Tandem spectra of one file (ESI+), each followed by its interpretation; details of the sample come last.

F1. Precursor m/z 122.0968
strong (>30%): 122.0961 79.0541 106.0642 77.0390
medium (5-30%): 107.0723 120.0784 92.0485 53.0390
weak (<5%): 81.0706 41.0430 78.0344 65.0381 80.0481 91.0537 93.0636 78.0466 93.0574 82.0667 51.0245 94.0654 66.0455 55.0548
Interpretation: C8H12N+; most likely C8H11N as [M+H]+. No structure assigned. Class: Pyridines and derivatives. Confidence 0.98. Retention 9.1 min.
Annotated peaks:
122.0961 = C8H12N+ precursor
106.0642 = C7H8N+ (CH4 lost)
92.0485 = C6H6N+ (C2H6 lost)
91.0537 = C7H7+ (CH5N lost)
81.0706 = C6H9+ (C2H3N lost)
80.0481 = C5H6N+ (C3H6 lost)
79.0541 = C6H7+ (C2H5N lost)
78.0344 = C5H4N+ (C3H8 lost)
77.0390 = C6H5+ (C2H7N lost)
65.0381 = C5H5+ (C3H7N lost)
53.0390 = C4H5+ (C4H7N lost)
Possible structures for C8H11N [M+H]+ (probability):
2,4,6-Trimethylpyridine, Cc1cc(C)nc(C)c1: 0.15
2,3,6-trimethylpyridine, Cc1ccc(C)c(C)n1: 0.06
2,3,5-Trimethylpyridine, Cc1cnc(C)c(C)c1: 0.04
other: 0.75

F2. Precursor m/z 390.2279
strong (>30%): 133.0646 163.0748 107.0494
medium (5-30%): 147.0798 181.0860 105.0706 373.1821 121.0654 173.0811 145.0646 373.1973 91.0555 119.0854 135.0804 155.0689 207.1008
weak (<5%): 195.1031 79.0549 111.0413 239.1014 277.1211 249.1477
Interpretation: The ion is C22H32NO5+. Confidence 0.99. Retention 9.1 min.
Annotated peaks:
207.1008 = C12H15O3+
195.1031 = C11H15O3+
181.0860 = C10H13O3+
173.0811 = C8H13O4+
163.0748 = C10H11O2+
155.0689 = C8H11O3+
147.0798 = C10H11O+
145.0646 = C10H9O+
135.0804 = C9H11O+
133.0646 = C9H9O+
121.0654 = C8H9O+
119.0854 = C9H11+
107.0494 = C7H7O+
105.0706 = C8H9+
91.0555 = C7H7+
79.0549 = C6H7+

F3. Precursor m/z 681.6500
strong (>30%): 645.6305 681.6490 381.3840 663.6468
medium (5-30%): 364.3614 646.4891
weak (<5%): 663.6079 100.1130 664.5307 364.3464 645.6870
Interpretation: C42H85N2O4+; most likely C42H84N2O4 as [M+H]+. No structure assigned. Confidence 0.97. Retention 9.1 min.
Annotated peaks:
681.6490 = C42H85N2O4+ precursor
663.6468 = C42H83N2O3+ (H2O lost)
645.6305 = C42H81N2O2+ (2 H2O lost)
381.3840 = C24H49N2O+
364.3614 = C24H46NO+
Possible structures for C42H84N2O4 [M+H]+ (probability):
CCCCCCC(O)CCCCCCCCCCC(=O)NCCCCCCNC(=O)CCCCCCCCCCC(O)CCCCCC: 0.30
CCCCCCCCC(O)CCCCCCCCC(=O)NCCCCCCNC(=O)CCCCCCCCC(O)CCCCCCCC: 0.05
other: 0.65

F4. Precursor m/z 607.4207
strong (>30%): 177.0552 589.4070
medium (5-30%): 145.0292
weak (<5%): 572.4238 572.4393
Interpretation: C35H59O8+; most likely C35H58O8 as [M+H]+. No structure assigned. Confidence 1.00. Retention 9.1 min.
Annotated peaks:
589.4070 = C35H57O7+ (H2O lost)
177.0552 = C10H9O3+
145.0292 = C9H5O2+
Possible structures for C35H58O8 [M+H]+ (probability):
COc1cc(C=CC(=O)OCC(O)COC(=O)CCCCCCCCCCCCCCCCCCCCCO)ccc1O (in silico): 0.13
COc1cc(C=CC(=O)OCCCCCCCCCCCCCCCCCCCCCC(=O)OCC(O)CO)ccc1O (in silico): 0.09
other: 0.78

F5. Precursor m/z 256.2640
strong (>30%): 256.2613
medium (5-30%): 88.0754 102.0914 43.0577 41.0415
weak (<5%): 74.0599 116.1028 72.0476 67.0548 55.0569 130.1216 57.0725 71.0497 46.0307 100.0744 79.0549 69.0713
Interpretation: C16H34NO+; most likely C16H33NO as [M+H]+. No structure assigned. Confidence 0.92. Retention 9.2 min.
Annotated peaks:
256.2613 = C16H34NO+ precursor
130.1216 = C7H16NO+
102.0914 = C5H12NO+
100.0744 = C5H10NO+
88.0754 = C4H10NO+
74.0599 = C3H8NO+
71.0497 = C4H7O+
67.0548 = C5H7+
Possible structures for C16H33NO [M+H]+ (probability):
Palmitamide, CCCCCCCCCCCCCCCC(N)=O: 0.29
other: 0.71

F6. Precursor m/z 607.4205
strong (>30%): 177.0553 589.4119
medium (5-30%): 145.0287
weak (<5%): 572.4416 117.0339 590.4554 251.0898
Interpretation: C35H59O8+; most likely C35H58O8 as [M+H]+. No structure assigned. Confidence 1.00. Retention 9.2 min.
Annotated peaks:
589.4119 = C35H57O7+ (H2O lost)
177.0553 = C10H9O3+
145.0287 = C9H5O2+
Possible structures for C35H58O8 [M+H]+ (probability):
COc1cc(C=CC(=O)OCC(O)COC(=O)CCCCCCCCCCCCCCCCCCCCCO)ccc1O (in silico): 0.13
COc1cc(C=CC(=O)OCCCCCCCCCCCCCCCCCCCCCC(=O)OCC(O)CO)ccc1O (in silico): 0.09
other: 0.78

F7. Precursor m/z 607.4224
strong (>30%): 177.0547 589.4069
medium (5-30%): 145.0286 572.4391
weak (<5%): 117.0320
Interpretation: C35H59O8+; most likely C35H58O8 as [M+H]+. No structure assigned. Confidence 1.00. Retention 9.2 min.
Annotated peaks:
589.4069 = C35H57O7+ (H2O lost)
177.0547 = C10H9O3+
145.0286 = C9H5O2+
Possible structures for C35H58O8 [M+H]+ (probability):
COc1cc(C=CC(=O)OCC(O)COC(=O)CCCCCCCCCCCCCCCCCCCCCO)ccc1O (in silico): 0.13
COc1cc(C=CC(=O)OCCCCCCCCCCCCCCCCCCCCCC(=O)OCC(O)CO)ccc1O (in silico): 0.09
other: 0.78

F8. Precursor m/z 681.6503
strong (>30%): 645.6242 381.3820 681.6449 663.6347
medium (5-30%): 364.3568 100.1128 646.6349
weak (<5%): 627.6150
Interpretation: C42H85N2O4+; most likely C42H84N2O4 as [M+H]+. No structure assigned. Class: Fatty Acyls. Confidence 0.98. Retention 9.2 min.
Annotated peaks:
681.6449 = C42H85N2O4+ precursor
663.6347 = C42H83N2O3+ (H2O lost)
645.6242 = C42H81N2O2+ (2 H2O lost)
381.3820 = C24H49N2O+
364.3568 = C24H46NO+
100.1128 = C6H14N+
Possible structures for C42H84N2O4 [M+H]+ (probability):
CCCCCCC(O)CCCCCCCCCCC(=O)NCCCCCCNC(=O)CCCCCCCCCCC(O)CCCCCC: 0.30
CCCCCCCCC(O)CCCCCCCCC(=O)NCCCCCCNC(=O)CCCCCCCCC(O)CCCCCCCC: 0.05
other: 0.65

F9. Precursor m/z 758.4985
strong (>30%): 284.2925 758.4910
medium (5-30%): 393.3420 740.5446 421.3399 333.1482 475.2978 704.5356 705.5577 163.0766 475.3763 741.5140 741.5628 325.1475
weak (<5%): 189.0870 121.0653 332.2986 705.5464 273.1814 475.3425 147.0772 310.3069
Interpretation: Unknown. Retention 9.3 min.

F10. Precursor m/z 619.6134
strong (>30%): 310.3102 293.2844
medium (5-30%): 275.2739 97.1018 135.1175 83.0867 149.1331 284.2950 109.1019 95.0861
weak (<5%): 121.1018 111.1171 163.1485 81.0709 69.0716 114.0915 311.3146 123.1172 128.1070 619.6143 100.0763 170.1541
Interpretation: The ion is C40H79N2O2+. Confidence 0.93. Retention 9.3 min.
Annotated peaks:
619.6143 = C40H79N2O2+ precursor
310.3102 = C20H40NO+
293.2844 = C20H37O+
284.2950 = C18H38NO+
275.2739 = C20H35+
163.1485 = C12H19+
149.1331 = C11H17+
135.1175 = C10H15+
121.1018 = C9H13+
111.1171 = C8H15+
109.1019 = C8H13+
97.1018 = C7H13+
95.0861 = C7H11+
83.0867 = C6H11+
81.0709 = C6H9+

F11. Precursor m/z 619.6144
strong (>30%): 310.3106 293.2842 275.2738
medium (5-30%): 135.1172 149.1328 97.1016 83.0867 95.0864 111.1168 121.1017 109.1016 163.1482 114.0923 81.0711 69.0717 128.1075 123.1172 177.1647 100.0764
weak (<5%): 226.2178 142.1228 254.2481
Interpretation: The ion is C40H79N2O2+. Confidence 0.93. Retention 9.3 min.
Annotated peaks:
310.3106 = C20H40NO+
293.2842 = C20H37O+
275.2738 = C20H35+
254.2481 = C16H32NO+
226.2178 = C14H28NO+
177.1647 = C13H21+
163.1482 = C12H19+
149.1328 = C11H17+
142.1228 = C8H16NO+
135.1172 = C10H15+
128.1075 = C7H14NO+
123.1172 = C9H15+
121.1017 = C9H13+
114.0923 = C6H12NO+
111.1168 = C8H15+
109.1016 = C8H13+
100.0764 = C5H10NO+
97.1016 = C7H13+
95.0864 = C7H11+
83.0867 = C6H11+
81.0711 = C6H9+

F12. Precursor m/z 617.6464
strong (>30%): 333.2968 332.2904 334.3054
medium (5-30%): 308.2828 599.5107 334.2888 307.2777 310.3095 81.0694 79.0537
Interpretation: Unassigned. Retention 9.4 min.

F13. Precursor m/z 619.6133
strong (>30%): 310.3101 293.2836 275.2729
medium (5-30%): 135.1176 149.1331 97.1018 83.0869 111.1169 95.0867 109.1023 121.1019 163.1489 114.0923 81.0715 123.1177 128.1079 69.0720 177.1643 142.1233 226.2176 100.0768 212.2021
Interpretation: The ion is C40H79N2O2+. Confidence 0.93. Retention 9.4 min.
Annotated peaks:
310.3101 = C20H40NO+
293.2836 = C20H37O+
275.2729 = C20H35+
226.2176 = C14H28NO+
212.2021 = C13H26NO+
177.1643 = C13H21+
163.1489 = C12H19+
149.1331 = C11H17+
142.1233 = C8H16NO+
135.1176 = C10H15+
128.1079 = C7H14NO+
123.1177 = C9H15+
121.1019 = C9H13+
114.0923 = C6H12NO+
111.1169 = C8H15+
109.1023 = C8H13+
100.0768 = C5H10NO+
97.1018 = C7H13+
95.0867 = C7H11+
83.0869 = C6H11+
81.0715 = C6H9+

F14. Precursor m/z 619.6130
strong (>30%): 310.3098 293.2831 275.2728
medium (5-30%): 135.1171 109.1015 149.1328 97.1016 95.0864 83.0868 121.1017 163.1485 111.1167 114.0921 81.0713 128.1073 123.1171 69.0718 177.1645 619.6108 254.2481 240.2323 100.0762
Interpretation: The ion is C40H79N2O2+. Confidence 0.93. Retention 9.4 min.
Annotated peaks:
619.6108 = C40H79N2O2+ precursor
310.3098 = C20H40NO+
293.2831 = C20H37O+
275.2728 = C20H35+
254.2481 = C16H32NO+
240.2323 = C15H30NO+
177.1645 = C13H21+
163.1485 = C12H19+
149.1328 = C11H17+
135.1171 = C10H15+
128.1073 = C7H14NO+
123.1171 = C9H15+
121.1017 = C9H13+
114.0921 = C6H12NO+
111.1167 = C8H15+
109.1015 = C8H13+
100.0762 = C5H10NO+
97.1016 = C7H13+
95.0864 = C7H11+
83.0868 = C6H11+
81.0713 = C6H9+

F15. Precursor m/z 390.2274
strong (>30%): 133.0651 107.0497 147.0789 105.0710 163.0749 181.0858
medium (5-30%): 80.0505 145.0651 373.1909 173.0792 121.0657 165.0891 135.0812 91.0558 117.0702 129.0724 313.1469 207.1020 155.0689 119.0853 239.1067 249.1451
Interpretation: The ion is C22H32NO5+. Confidence 0.99. Retention 9.4 min.
Annotated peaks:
313.1469 = C19H21O4+ (C3H11NO lost)
207.1020 = C12H15O3+
181.0858 = C10H13O3+
163.0749 = C10H11O2+
155.0689 = C8H11O3+
145.0651 = C10H9O+
135.0812 = C9H11O+
133.0651 = C9H9O+
121.0657 = C8H9O+
119.0853 = C9H11+
117.0702 = C9H9+
107.0497 = C7H7O+
105.0710 = C8H9+
91.0558 = C7H7+

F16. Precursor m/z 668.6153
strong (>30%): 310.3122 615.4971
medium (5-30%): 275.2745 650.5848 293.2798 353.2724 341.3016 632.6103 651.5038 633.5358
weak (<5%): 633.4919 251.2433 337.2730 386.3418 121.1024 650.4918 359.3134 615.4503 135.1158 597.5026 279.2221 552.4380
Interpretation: The ion is C41H82NO5+. Confidence 0.98. Retention 9.5 min.
Annotated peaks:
310.3122 = C20H40NO+
275.2745 = C20H35+

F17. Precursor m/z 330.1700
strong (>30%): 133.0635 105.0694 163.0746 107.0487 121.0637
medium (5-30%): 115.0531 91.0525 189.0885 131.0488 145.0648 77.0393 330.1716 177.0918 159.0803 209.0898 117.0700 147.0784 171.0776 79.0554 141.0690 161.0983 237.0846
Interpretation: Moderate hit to 2,2`-{Methylenebis[(4,1-phenylene)oxymethylene]}bis(oxirane), C(Oc1ccc(Cc2ccc(OCC3CO3)cc2)cc1)C1CO1; C19H20O4 as [M+NH4]+. The formula is firmer than the structure. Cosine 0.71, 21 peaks. Retention 9.5 min.
Annotated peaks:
330.1716 = C19H24NO4+ precursor
163.0746 = C10H11O2+
159.0803 = C11H11O+
145.0648 = C10H9O+
141.0690 = C11H9+
133.0635 = C9H9O+
121.0637 = C8H9O+
117.0700 = C9H9+
115.0531 = C9H7+
107.0487 = C7H7O+
79.0554 = C6H7+
77.0393 = C6H5+

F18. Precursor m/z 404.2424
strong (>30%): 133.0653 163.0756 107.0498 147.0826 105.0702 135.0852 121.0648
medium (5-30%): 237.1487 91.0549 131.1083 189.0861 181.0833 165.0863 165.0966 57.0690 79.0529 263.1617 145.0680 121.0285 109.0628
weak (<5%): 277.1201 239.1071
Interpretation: The ion is C23H34NO5+. Confidence 0.98. Retention 9.5 min.
Annotated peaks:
237.1487 = C14H21O3+
163.0756 = C10H11O2+
133.0653 = C9H9O+
131.1083 = C7H15O2+
121.0648 = C8H9O+
121.0285 = C7H5O2+
107.0498 = C7H7O+
105.0702 = C8H9+
91.0549 = C7H7+
79.0529 = C6H7+
57.0690 = C4H9+

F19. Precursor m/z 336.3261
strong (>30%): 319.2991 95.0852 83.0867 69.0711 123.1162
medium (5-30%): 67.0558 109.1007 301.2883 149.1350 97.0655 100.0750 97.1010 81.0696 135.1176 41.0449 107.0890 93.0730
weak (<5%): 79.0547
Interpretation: The ion is C22H42NO+. Confidence 0.99. Retention 9.5 min.
Annotated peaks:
319.2991 = C22H39O+ (NH3 lost)
301.2883 = C22H37+ (H2O + NH3 lost)
135.1176 = C10H15+
123.1162 = C9H15+
109.1007 = C8H13+
100.0750 = C5H10NO+
97.1010 = C7H13+
97.0655 = C6H9O+
95.0852 = C7H11+
83.0867 = C6H11+
81.0696 = C6H9+
79.0547 = C6H7+
69.0711 = C5H9+
67.0558 = C5H7+

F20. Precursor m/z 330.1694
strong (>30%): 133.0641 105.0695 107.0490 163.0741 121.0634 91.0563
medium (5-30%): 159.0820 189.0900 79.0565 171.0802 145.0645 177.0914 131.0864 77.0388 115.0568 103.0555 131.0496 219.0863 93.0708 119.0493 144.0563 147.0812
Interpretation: [M+NH4]+ of C19H20O4. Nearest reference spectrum 2,2`-{Methylenebis[(4,1-phenylene)oxymethylene]}bis(oxirane), c1cc(OCC2CO2)ccc1Cc1ccc(OCC2CO2)cc1; the fit is partial, so an isomer is as likely. Retention 9.5 min.
Annotated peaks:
189.0900 = C12H13O2+
171.0802 = C12H11O+
163.0741 = C10H11O2+
159.0820 = C11H11O+
147.0812 = C10H11O+
145.0645 = C10H9O+
133.0641 = C9H9O+
121.0634 = C8H9O+
107.0490 = C7H7O+
103.0555 = C8H7+
93.0708 = C7H9+
77.0388 = C6H5+

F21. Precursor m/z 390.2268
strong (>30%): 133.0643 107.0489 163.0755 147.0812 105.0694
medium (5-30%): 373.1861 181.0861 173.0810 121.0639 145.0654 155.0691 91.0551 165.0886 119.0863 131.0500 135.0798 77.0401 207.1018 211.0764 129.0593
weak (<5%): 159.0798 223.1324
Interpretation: The ion is C22H32NO5+. Confidence 0.99. Retention 9.5 min.
Annotated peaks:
223.1324 = C13H19O3+
211.0764 = C14H11O2+
207.1018 = C12H15O3+
181.0861 = C10H13O3+
173.0810 = C8H13O4+
163.0755 = C10H11O2+
159.0798 = C11H11O+
155.0691 = C8H11O3+
147.0812 = C10H11O+
145.0654 = C10H9O+
135.0798 = C9H11O+
133.0643 = C9H9O+
131.0500 = C9H7O+
121.0639 = C8H9O+
119.0863 = C9H11+
107.0489 = C7H7O+
105.0694 = C8H9+
91.0551 = C7H7+
77.0401 = C6H5+

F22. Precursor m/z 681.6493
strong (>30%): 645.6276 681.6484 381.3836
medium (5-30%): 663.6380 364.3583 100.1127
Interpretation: C42H85N2O4+; most likely C42H84N2O4 as [M+H]+. No structure assigned. Class: Fatty Acyls. Confidence 0.98. Retention 9.6 min.
Annotated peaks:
681.6484 = C42H85N2O4+ precursor
663.6380 = C42H83N2O3+ (H2O lost)
645.6276 = C42H81N2O2+ (2 H2O lost)
381.3836 = C24H49N2O+
364.3583 = C24H46NO+
100.1127 = C6H14N+
Possible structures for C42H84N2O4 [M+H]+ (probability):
CCCCCCC(O)CCCCCCCCCCC(=O)NCCCCCCNC(=O)CCCCCCCCCCC(O)CCCCCC: 0.30
CCCCCCCCC(O)CCCCCCCCC(=O)NCCCCCCNC(=O)CCCCCCCCC(O)CCCCCCCC: 0.05
other: 0.65

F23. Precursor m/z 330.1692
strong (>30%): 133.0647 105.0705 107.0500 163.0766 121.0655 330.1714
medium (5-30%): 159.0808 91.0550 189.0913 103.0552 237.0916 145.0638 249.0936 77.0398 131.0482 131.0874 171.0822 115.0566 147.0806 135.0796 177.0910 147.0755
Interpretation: Formula C19H20O4, ion [M+NH4]+. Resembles 2,2`-{Methylenebis[(4,1-phenylene)oxymethylene]}bis(oxirane) (c1cc(OCC2CO2)ccc1Cc1ccc(OCC2CO2)cc1) but not peak for peak; possibly an isomer. Retention 9.6 min.
Annotated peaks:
330.1714 = C19H24NO4+ precursor
249.0936 = C17H13O2+ (C2H11NO2 lost)
237.0916 = C16H13O2+ (C3H11NO2 lost)
189.0913 = C12H13O2+
171.0822 = C12H11O+
163.0766 = C10H11O2+
159.0808 = C11H11O+
147.0806 = C10H11O+
145.0638 = C10H9O+
133.0647 = C9H9O+
121.0655 = C8H9O+
107.0500 = C7H7O+
103.0552 = C8H7+
91.0550 = C7H7+
77.0398 = C6H5+

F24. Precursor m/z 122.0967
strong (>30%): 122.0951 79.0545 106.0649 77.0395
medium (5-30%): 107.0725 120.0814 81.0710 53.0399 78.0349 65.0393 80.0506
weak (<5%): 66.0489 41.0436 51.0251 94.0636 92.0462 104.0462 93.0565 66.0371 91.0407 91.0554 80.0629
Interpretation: C8H12N+; most likely C8H11N as [M+H]+. No structure assigned. Confidence 0.98. Retention 9.6 min.
Annotated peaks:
122.0951 = C8H12N+ precursor
106.0649 = C7H8N+ (CH4 lost)
81.0710 = C6H9+ (C2H3N lost)
80.0506 = C5H6N+ (C3H6 lost)
79.0545 = C6H7+ (C2H5N lost)
78.0349 = C5H4N+ (C3H8 lost)
77.0395 = C6H5+ (C2H7N lost)
65.0393 = C5H5+ (C3H7N lost)
53.0399 = C4H5+ (C4H7N lost)
Possible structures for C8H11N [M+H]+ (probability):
2,4,6-Trimethylpyridine, Cc1cc(C)nc(C)c1: 0.15
2,3,6-trimethylpyridine, Cc1ccc(C)c(C)n1: 0.06
2,3,5-Trimethylpyridine, Cc1cnc(C)c(C)c1: 0.04
other: 0.75

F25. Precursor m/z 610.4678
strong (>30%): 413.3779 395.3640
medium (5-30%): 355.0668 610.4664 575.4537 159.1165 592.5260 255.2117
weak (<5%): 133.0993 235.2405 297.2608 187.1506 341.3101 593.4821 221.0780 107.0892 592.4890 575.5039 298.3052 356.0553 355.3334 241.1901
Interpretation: C35H64NO7+; most likely C35H60O7 as [M+NH4]+. No structure assigned. Class: Steroids and steroid derivatives. Confidence 0.94. Retention 9.6 min.
Annotated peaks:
610.4664 = C35H64NO7+ precursor
413.3779 = C29H49O+
297.2608 = C22H33+
255.2117 = C19H27+
235.2405 = C17H31+
159.1165 = C12H15+
Possible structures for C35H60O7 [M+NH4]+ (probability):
CCC(CCC(C)C1CCC2C3C(O)C=C4CC(OC5OC(CO)C(O)C(O)C5O)CCC4(C)C3CCC12C)C(C)C: 0.17
other: 0.83

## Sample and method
Source given for the study: unidentified soil organisms
Acquired on: TripleTOF 5600
Material: soil
Method: positive mode, TripleTOF 5600
Dataset: Nitrogen deposition soil samples
Keywords: untargeted soil metabolomics
